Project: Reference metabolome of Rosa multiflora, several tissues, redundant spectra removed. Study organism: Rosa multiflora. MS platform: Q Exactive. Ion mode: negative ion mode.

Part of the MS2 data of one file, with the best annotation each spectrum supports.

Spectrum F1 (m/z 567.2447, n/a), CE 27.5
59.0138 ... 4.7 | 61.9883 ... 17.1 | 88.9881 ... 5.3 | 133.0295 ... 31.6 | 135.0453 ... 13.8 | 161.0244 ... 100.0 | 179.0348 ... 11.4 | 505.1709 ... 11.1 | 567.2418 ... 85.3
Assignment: No annotation.

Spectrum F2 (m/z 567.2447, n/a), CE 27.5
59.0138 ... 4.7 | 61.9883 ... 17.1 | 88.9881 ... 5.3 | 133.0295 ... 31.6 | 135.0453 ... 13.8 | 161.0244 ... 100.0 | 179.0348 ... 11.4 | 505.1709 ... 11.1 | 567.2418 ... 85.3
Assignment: Unassigned.

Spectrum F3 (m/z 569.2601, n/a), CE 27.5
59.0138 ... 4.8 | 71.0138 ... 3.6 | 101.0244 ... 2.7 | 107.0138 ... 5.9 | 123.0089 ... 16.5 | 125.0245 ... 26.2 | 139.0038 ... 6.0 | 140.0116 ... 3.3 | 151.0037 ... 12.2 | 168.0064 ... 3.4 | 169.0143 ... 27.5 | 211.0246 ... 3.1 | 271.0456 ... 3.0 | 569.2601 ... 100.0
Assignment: C28H41O12-; most likely C28H42O12 as [M-H]-. No structure assigned. Confidence 0.96.
Assigned peaks: 569.2601 C28H41O12- (precursor); 271.0456 C11H11O8-; 211.0246 C9H7O6-; 169.0143 C7H5O5-; 168.0064 C7H4O5-•; 140.0116 C6H4O4-•; 125.0245 C6H5O3-; 101.0244 C4H5O3-; 71.0138 C3H3O2-; 59.0138 C2H3O2-

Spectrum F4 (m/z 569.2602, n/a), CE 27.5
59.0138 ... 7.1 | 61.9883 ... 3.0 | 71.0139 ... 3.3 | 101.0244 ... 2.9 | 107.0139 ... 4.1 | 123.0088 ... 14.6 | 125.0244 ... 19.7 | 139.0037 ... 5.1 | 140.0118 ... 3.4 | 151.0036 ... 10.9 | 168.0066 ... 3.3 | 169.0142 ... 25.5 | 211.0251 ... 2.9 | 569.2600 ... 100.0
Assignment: The ion is C28H41O12-. Confidence 0.96.
Assigned peaks: 569.2600 C28H41O12- (precursor); 211.0251 C9H7O6-; 169.0142 C7H5O5-; 168.0066 C7H4O5-•; 140.0118 C6H4O4-•; 125.0244 C6H5O3-; 101.0244 C4H5O3-; 71.0139 C3H3O2-; 59.0138 C2H3O2-

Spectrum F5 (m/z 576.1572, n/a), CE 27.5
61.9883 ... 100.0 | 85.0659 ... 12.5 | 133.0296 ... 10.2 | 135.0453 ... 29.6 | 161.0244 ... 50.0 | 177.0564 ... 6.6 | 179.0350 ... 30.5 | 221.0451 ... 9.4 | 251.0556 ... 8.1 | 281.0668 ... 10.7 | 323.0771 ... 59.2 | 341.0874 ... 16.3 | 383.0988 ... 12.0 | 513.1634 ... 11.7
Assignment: Not annotated.

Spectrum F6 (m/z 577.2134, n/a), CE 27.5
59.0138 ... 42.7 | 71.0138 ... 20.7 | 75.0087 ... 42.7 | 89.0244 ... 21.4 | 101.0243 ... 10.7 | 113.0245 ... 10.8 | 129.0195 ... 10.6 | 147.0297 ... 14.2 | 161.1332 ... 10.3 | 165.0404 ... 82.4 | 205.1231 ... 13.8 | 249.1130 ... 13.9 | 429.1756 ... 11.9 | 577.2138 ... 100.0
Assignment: The ion is C25H37O15-. Confidence 0.98.
Assigned peaks: 577.2138 C25H37O15- (precursor); 249.1130 C14H17O4-; 205.1231 C13H17O2-; 165.0404 C5H9O6-; 161.1332 C12H17-; 147.0297 C5H7O5-; 129.0195 C5H5O4-; 113.0245 C5H5O3-; 101.0243 C4H5O3-; 89.0244 C3H5O3-; 75.0087 C2H3O3-; 71.0138 C3H3O2-; 59.0138 C2H3O2-

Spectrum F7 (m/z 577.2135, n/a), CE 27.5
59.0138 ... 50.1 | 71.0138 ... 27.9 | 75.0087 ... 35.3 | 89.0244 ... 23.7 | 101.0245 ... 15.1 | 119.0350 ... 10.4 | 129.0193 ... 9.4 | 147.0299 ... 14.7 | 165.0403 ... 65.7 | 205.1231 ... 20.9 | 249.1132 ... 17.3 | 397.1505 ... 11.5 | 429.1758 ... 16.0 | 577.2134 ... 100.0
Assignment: The ion is C25H37O15-. Confidence 0.98.
Assigned peaks: 577.2134 C25H37O15- (precursor); 397.1505 C19H25O9-; 249.1132 C14H17O4-; 205.1231 C13H17O2-; 165.0403 C5H9O6-; 147.0299 C5H7O5-; 129.0193 C5H5O4-; 119.0350 C4H7O4-; 101.0245 C4H5O3-; 89.0244 C3H5O3-; 75.0087 C2H3O3-; 71.0138 C3H3O2-; 59.0138 C2H3O2-

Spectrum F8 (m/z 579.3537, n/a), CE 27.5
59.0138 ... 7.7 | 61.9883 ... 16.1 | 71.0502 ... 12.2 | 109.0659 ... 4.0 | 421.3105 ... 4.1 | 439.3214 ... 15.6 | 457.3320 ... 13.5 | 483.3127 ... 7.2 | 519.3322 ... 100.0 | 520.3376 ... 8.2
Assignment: The ion is C32H51O9-. Confidence 0.99.
Assigned peaks: 519.3322 C30H47O7- (C2H4O2 lost); 483.3127 C30H43O5- (C2H8O4 lost); 457.3320 C29H45O4-; 439.3214 C29H43O3-; 421.3105 C29H41O2-; 109.0659 C7H9O-; 71.0502 C4H7O-; 59.0138 C2H3O2-

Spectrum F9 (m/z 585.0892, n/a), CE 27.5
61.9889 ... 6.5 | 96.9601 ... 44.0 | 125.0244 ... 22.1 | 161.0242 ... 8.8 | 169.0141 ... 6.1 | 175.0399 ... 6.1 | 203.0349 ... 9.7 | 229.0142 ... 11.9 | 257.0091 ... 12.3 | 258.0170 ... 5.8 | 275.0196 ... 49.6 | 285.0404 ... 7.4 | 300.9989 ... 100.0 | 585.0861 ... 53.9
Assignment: No confident match or formula.

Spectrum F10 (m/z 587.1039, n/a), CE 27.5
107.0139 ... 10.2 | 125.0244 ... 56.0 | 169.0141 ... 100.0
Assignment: C27H23O15-; most likely C27H24O15 as [M-H]-. No structure assigned. Confidence 1.00.
Assigned peaks: 169.0141 C7H5O5-; 125.0244 C6H5O3-

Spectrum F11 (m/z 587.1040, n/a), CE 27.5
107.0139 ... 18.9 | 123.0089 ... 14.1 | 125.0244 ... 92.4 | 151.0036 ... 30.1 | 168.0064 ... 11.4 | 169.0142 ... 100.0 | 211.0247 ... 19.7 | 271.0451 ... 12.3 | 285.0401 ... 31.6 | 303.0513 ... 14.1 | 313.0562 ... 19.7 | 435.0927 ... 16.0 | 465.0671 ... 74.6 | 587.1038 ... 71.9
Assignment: C27H23O15-; most likely C27H24O15 as [M-H]-. No structure assigned. Confidence 0.84.
Assigned peaks: 587.1038 C27H23O15- (precursor); 465.0671 C20H17O13-; 435.0927 C20H19O11-; 313.0562 C13H13O9-; 303.0513 C15H11O7-; 285.0401 C15H9O6-; 211.0247 C9H7O6-; 169.0142 C7H5O5-; 168.0064 C7H4O5-•; 125.0244 C6H5O3-

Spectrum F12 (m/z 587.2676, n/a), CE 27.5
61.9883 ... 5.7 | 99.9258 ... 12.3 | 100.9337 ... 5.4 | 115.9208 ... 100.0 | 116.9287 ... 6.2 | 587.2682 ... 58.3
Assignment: No annotation.

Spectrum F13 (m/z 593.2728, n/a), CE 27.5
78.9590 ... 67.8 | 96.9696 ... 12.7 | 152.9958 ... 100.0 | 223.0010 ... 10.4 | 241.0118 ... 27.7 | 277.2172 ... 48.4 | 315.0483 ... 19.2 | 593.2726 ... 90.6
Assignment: LPI 18:3, C27H47O12P, [M-H]-; lysophosphatidylinositol by its class-specific fragments.
Assigned peaks: 593.2726 C27H46O12P- (precursor); 315.0483 C9H16O10P-; 277.2172 C18H29O2-; 241.0118 C6H10O8P-; 223.0010 C6H8O7P-; 152.9958 C3H6O5P-; 96.9696 H2O4P-; 78.9590 O3P-

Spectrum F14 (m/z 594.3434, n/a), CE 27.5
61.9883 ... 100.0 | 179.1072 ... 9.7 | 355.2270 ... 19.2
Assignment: Unassigned.

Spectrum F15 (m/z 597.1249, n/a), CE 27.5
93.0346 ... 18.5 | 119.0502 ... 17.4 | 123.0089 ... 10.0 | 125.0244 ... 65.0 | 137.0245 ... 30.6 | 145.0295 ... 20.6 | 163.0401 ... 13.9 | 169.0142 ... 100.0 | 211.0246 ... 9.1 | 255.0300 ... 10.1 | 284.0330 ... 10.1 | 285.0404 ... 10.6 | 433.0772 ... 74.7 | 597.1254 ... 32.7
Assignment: C29H25O14-; most likely C29H26O14 as [M-H]-. No structure assigned. Likely class: Tannins. Confidence 1.00.
Assigned peaks: 597.1254 C29H25O14- (precursor); 433.0772 C20H17O11-; 285.0404 C15H9O6-; 284.0330 C15H8O6-•; 211.0246 C9H7O6-; 169.0142 C7H5O5-; 163.0401 C9H7O3-; 145.0295 C9H5O2-; 137.0245 C7H5O3-; 125.0244 C6H5O3-; 119.0502 C8H7O-; 93.0346 C6H5O-

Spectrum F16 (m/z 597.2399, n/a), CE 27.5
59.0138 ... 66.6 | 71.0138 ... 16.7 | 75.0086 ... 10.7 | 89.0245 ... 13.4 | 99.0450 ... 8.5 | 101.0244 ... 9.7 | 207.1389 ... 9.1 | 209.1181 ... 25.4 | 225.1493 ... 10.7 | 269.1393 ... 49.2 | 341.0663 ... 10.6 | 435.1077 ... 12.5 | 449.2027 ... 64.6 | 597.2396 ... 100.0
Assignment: C25H41O16-; most likely C25H42O16 as [M-H]-. No structure assigned. Confidence 0.98.
Assigned peaks: 597.2396 C25H41O16- (precursor); 449.2027 C20H33O11-; 269.1393 C14H21O5-; 225.1493 C13H21O3-; 209.1181 C12H17O3-; 207.1389 C13H19O2-; 101.0244 C4H5O3-; 99.0450 C5H7O2-; 89.0245 C3H5O3-; 75.0086 C2H3O3-; 71.0138 C3H3O2-; 59.0138 C2H3O2-

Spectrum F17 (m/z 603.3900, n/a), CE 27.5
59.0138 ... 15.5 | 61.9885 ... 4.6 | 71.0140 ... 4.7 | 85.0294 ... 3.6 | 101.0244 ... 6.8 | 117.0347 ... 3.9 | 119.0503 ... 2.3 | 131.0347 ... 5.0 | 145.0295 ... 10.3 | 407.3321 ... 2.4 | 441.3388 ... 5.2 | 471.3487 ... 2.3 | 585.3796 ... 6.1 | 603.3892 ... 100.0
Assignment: The ion is C35H55O8-. Confidence 1.00.
Assigned peaks: 603.3892 C35H55O8- (precursor); 585.3796 C35H53O7- (H2O lost); 471.3487 C30H47O4-; 441.3388 C29H45O3-; 407.3321 C29H43O-; 145.0295 C9H5O2-; 131.0347 C5H7O4-; 119.0503 C8H7O-; 117.0347 C8H5O-; 101.0244 C4H5O3-; 85.0294 C4H5O2-; 71.0140 C3H3O2-; 59.0138 C2H3O2-

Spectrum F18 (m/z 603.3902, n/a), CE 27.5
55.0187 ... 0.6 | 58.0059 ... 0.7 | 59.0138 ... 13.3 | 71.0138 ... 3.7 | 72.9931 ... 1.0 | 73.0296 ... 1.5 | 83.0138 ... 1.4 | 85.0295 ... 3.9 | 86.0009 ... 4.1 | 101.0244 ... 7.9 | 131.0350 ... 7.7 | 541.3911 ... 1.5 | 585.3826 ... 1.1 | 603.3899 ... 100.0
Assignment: The ion is C35H55O8-. Likely class: Prenol lipids. Confidence 1.00.
Assigned peaks: 603.3899 C35H55O8- (precursor); 585.3826 C35H53O7- (H2O lost); 541.3911 C34H53O5- (CH2O3 lost); 131.0350 C5H7O4-; 101.0244 C4H5O3-; 85.0295 C4H5O2-; 83.0138 C4H3O2-; 73.0296 C3H5O2-; 72.9931 C2HO3-; 71.0138 C3H3O2-; 59.0138 C2H3O2-; 55.0187 C3H3O-

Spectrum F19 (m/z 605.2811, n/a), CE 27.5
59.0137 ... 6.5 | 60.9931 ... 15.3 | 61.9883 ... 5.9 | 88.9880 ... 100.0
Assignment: No confident match or formula.

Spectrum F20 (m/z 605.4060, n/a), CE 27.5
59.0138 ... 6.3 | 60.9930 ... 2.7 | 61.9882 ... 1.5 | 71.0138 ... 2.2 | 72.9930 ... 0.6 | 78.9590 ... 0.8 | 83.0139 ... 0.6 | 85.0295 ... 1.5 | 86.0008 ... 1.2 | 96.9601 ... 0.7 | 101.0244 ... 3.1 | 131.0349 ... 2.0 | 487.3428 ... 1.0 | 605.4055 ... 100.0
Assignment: The ion is C35H57O8-. Likely class: Prenol lipids. Confidence 0.98.
Assigned peaks: 605.4055 C35H57O8- (precursor); 487.3428 C30H47O5-; 131.0349 C5H7O4-; 101.0244 C4H5O3-; 85.0295 C4H5O2-; 83.0139 C4H3O2-; 72.9930 C2HO3-; 71.0138 C3H3O2-; 60.9930 CHO3-; 59.0138 C2H3O2-

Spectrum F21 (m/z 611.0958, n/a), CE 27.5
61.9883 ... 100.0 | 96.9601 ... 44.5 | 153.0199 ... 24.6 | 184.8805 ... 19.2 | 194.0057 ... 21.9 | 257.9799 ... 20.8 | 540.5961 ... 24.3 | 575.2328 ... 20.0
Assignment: Unknown.

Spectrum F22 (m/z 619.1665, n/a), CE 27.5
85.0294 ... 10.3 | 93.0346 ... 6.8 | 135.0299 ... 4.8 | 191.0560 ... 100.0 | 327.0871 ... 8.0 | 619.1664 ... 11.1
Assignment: C29H31O15-; most likely C29H32O15 as [M-H]-. No structure assigned. Confidence 0.97.
Assigned peaks: 619.1664 C29H31O15- (precursor); 327.0871 C18H15O6-; 191.0560 C7H11O6-; 135.0299 C4H7O5-; 93.0346 C6H5O-; 85.0294 C4H5O2-

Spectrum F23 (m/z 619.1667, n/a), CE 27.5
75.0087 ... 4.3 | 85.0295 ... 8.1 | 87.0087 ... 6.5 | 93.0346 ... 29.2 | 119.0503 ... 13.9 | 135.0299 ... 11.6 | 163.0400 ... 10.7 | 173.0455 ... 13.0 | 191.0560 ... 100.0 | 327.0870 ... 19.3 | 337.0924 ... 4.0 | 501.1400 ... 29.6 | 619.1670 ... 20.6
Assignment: C29H31O15-; most likely C29H32O15 as [M-H]-. No structure assigned. Confidence 0.98.
Assigned peaks: 619.1670 C29H31O15- (precursor); 501.1400 C25H25O11-; 337.0924 C16H17O8-; 327.0870 C18H15O6-; 191.0560 C7H11O6-; 173.0455 C7H9O5-; 163.0400 C9H7O3-; 135.0299 C4H7O5-; 119.0503 C8H7O-; 93.0346 C6H5O-; 87.0087 C3H3O3-; 85.0295 C4H5O2-; 75.0087 C2H3O3-

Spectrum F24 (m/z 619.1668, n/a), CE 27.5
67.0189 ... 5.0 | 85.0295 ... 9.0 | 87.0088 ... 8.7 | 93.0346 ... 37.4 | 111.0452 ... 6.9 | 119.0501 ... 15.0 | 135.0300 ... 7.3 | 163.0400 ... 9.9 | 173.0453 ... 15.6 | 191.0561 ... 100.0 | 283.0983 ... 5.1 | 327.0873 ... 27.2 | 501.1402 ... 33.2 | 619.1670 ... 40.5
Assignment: C29H31O15-; most likely C29H32O15 as [M-H]-. No structure assigned. Confidence 0.98.
Assigned peaks: 619.1670 C29H31O15- (precursor); 501.1402 C25H25O11-; 327.0873 C18H15O6-; 283.0983 C17H15O4-; 191.0561 C7H11O6-; 173.0453 C7H9O5-; 163.0400 C9H7O3-; 135.0300 C4H7O5-; 119.0501 C8H7O-; 111.0452 C6H7O2-; 93.0346 C6H5O-; 87.0088 C3H3O3-; 85.0295 C4H5O2-; 67.0189 C4H3O-

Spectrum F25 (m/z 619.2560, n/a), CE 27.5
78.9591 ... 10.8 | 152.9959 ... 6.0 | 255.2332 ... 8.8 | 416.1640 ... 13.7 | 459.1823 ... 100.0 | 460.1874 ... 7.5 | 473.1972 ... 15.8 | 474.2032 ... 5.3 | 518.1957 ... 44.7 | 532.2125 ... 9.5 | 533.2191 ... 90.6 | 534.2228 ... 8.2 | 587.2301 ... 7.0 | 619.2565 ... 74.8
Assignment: Unassigned.

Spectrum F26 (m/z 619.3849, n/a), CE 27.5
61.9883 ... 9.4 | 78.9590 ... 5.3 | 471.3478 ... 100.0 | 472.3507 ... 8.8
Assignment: The ion is C35H55O9-. Likely class: Prenol lipids. Confidence 0.98.
Assigned peaks: 471.3478 C30H47O4-

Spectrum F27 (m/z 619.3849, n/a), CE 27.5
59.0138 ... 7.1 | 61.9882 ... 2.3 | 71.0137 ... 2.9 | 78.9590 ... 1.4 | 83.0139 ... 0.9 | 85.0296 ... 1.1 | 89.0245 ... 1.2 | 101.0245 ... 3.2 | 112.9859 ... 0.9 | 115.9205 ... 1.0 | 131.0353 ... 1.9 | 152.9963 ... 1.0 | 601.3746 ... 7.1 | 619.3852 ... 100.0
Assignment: The ion is C35H55O9-. Confidence 1.00.
Assigned peaks: 619.3852 C35H55O9- (precursor); 601.3746 C35H53O8- (H2O lost); 131.0353 C5H7O4-; 101.0245 C4H5O3-; 89.0245 C3H5O3-; 85.0296 C4H5O2-; 83.0139 C4H3O2-; 71.0137 C3H3O2-; 59.0138 C2H3O2-

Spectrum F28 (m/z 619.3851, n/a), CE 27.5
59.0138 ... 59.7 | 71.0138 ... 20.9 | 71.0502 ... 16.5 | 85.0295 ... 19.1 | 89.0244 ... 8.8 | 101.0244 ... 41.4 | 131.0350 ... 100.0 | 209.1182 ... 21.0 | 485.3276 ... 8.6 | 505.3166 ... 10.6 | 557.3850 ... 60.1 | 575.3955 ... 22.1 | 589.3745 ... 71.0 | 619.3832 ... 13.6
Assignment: C35H55O9-; most likely C35H56O9 as [M-H]-. No structure assigned. Confidence 0.98.
Assigned peaks: 619.3832 C35H55O9- (precursor); 589.3745 C34H53O8- (CH2O lost); 575.3955 C34H55O7- (CO2 lost); 557.3850 C34H53O6- (CH2O3 lost); 505.3166 C29H45O7-; 485.3276 C30H45O5-; 209.1182 C12H17O3-; 131.0350 C5H7O4-; 101.0244 C4H5O3-; 89.0244 C3H5O3-; 85.0295 C4H5O2-; 71.0502 C4H7O-; 71.0138 C3H3O2-; 59.0138 C2H3O2-

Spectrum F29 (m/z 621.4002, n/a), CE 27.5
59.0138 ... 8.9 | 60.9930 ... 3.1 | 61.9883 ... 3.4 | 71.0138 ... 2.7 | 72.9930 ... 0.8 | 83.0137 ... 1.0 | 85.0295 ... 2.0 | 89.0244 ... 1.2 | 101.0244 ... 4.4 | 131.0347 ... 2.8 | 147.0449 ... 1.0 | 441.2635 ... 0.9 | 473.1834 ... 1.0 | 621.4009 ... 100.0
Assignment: The ion is C35H57O9-. Confidence 1.00.
Assigned peaks: 621.4009 C35H57O9- (precursor); 147.0449 C9H7O2-; 131.0347 C5H7O4-; 101.0244 C4H5O3-; 89.0244 C3H5O3-; 85.0295 C4H5O2-; 83.0137 C4H3O2-; 72.9930 C2HO3-; 71.0138 C3H3O2-; 60.9930 CHO3-; 59.0138 C2H3O2-

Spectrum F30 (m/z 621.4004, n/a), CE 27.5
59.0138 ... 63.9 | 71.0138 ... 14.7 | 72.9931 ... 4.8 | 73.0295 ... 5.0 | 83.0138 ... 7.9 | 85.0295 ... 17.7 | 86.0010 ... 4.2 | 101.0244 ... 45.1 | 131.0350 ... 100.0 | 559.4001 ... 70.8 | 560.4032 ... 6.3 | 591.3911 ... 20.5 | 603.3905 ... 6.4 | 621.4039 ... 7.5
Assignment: C35H57O9-; most likely C35H58O9 as [M-H]-. No structure assigned. Confidence 0.98.
Assigned peaks: 621.4039 C35H57O9- (precursor); 603.3905 C35H55O8- (H2O lost); 591.3911 C34H55O8- (CH2O lost); 559.4001 C34H55O6- (CH2O3 lost); 131.0350 C5H7O4-; 101.0244 C4H5O3-; 85.0295 C4H5O2-; 83.0138 C4H3O2-; 73.0295 C3H5O2-; 72.9931 C2HO3-; 71.0138 C3H3O2-; 59.0138 C2H3O2-
